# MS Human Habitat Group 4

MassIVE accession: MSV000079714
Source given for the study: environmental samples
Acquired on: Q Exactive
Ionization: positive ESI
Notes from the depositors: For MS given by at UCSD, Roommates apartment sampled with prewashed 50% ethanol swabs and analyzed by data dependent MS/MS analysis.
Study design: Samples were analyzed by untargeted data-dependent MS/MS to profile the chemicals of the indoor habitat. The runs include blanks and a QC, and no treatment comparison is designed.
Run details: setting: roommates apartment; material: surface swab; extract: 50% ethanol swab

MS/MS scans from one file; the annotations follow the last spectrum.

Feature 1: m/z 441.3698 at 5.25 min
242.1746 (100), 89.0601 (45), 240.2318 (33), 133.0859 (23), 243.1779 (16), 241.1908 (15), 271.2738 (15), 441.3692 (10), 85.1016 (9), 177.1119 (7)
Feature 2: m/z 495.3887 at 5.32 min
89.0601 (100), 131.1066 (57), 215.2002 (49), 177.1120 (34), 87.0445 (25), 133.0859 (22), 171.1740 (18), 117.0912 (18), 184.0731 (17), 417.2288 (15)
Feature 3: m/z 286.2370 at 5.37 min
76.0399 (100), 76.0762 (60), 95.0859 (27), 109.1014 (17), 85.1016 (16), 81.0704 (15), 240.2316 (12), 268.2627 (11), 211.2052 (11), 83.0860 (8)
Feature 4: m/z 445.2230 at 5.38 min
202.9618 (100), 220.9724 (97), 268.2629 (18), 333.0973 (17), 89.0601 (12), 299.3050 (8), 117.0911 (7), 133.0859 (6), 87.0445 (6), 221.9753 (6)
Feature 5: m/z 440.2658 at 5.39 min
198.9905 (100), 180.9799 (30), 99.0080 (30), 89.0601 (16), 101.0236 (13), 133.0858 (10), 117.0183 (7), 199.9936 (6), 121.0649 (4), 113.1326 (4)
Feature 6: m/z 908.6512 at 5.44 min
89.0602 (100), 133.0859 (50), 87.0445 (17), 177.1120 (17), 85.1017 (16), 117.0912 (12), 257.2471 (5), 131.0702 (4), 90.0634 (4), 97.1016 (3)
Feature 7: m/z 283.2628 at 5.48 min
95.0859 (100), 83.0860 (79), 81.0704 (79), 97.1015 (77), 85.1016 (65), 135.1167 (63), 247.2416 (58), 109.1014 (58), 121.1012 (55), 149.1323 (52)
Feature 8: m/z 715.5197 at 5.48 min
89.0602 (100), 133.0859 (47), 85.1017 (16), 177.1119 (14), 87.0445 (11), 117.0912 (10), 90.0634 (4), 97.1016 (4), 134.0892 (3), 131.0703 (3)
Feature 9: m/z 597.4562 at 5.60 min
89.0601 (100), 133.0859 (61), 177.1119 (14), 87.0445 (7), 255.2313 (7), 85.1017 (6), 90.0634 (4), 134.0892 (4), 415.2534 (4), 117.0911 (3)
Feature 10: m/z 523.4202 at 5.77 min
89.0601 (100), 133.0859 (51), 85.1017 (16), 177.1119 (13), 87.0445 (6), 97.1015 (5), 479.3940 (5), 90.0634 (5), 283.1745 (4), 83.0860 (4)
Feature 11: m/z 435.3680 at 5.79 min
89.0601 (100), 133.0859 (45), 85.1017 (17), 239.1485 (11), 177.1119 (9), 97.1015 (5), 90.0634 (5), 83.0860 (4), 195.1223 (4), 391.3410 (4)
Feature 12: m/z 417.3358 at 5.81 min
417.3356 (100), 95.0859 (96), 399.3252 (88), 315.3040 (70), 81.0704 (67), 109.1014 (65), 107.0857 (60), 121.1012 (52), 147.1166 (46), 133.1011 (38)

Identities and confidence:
1 (441.3698): Ion C25H49N2O4+, likely [M+H]+ of C25H48N2O4; structure open. Likely class: Fatty Acyls.
2 (495.3887): Ion C26H55O8+, likely [M+H]+ of C26H54O8; structure open. Likely class: Organooxygen compounds.
3 (286.2370): [M+H]+ of C16H31NO3: Gly-C14:0, CCCCCCCCCCCCCC(=O)NCC(=O)O, or an isomer much like it. Likely class: Carboxylic acids and derivatives.
Candidates for C16H31NO3 [M+H]+, with the chance of each: Gly-C14:0, CCCCCCCCCCCCCC(=O)NCC(=O)O (0.96); none of these (0.04)
4 (445.2230): Assigned ions: 333.0973 C12H22NaO7S+, 220.9724 C4H6NaO7S+, 202.9618 C4H4NaO6S+, 89.0601 C4H9O2+. Ion formula C20H38NaO7S+; adduct and structure open. Likely class: Fatty Acyls. Possibly formed in the source. Estimated probability 0.97.
5 (440.2658): Peaks explained: 198.9905 C4H7O7S+, 180.9799 C4H5O6S+, 99.0080 C4H3O3+. Ion C20H42NO7S+, likely [M+NH4]+ of C20H38O7S; structure open. Likely class: Fatty Acyls. Estimated probability 0.98.
Candidates for C20H38O7S [M+NH4]+, with the chance of each: Docusate, CCCCC(CC)COC(=O)CC(C(=O)OCC(CC)CCCC)S(=O)(=O)O (0.07); 4-(5,8-diethyldodecan-6-yloxy)-4-oxo-3-sulfobutanoic acid, CCCCC(CC)CC(OC(=O)C(CC(=O)O)S(=O)(=O)O)C(CC)CCCC (0.03); CCCCCC(C)(C)OC(=O)CC(C(=O)OC(C)(C)CCCCC)S(=O)(=O)O (0.03); none of these (0.87)
6 (908.6512): Ion C44H94NO17+, likely [M+NH4]+ of C44H90O17; structure open. Likely class: Organooxygen compounds.
Candidates for C44H90O17 [M+NH4]+, with the chance of each: CCCCCCCCCCCCOCCOCCOCCOCCOCCOCCOCCOCCOCCOCCOCCOCCOCCOCCOCCOCCO (0.30); none of these (0.70)
7 (283.2628): Neutral losses: H4O2 (two waters) to 247.2416. C18H34O2, [M+H]+: FA 18:1 or an isomer (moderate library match). Double-bond position and branching are not determined. Class: fatty acid.
8 (715.5197): Ion formula C36H75O13+; adduct and structure open. Likely class: Organooxygen compounds. Estimated probability 0.98.
9 (597.4562): Ion C31H65O10+, likely [M+H]+ of C31H64O10; structure open.
Candidates for C31H64O10 [M+H]+, with the chance of each: CCCCCCCCCCCCCOCCOCCOCCOCCOCCOCCOCCOCCOCCO (0.15); none of these (0.85)
10 (523.4202): Ion C28H59O8+, likely [M+H]+ of C28H58O8; structure open. Likely class: Organooxygen compounds.
Candidates for C28H58O8 [M+H]+, with the chance of each: CCCCCCCCCCCCCCOCCOCCOCCOCCOCCOCCOCCO (0.47); none of these (0.53)
11 (435.3680): Ion formula C24H51O6+; adduct and structure open. Likely class: Organooxygen compounds.
12 (417.3358): Peaks explained: 399.3252 C27H43O2+, 95.0859 C7H11+, 81.0704 C6H9+. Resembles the [M+H-H2O]+ spectrum of 24-oxocholesterol (LMST01010133) (CC(C)C(=O)CCC(C)C1CCC2C3CC=C4CC(O)CCC4(C)C3CCC12C, m/z 383.3308); the precursor differs by +H2O2. Ion formula C27H45O3+. The formula is firmer than the structure.
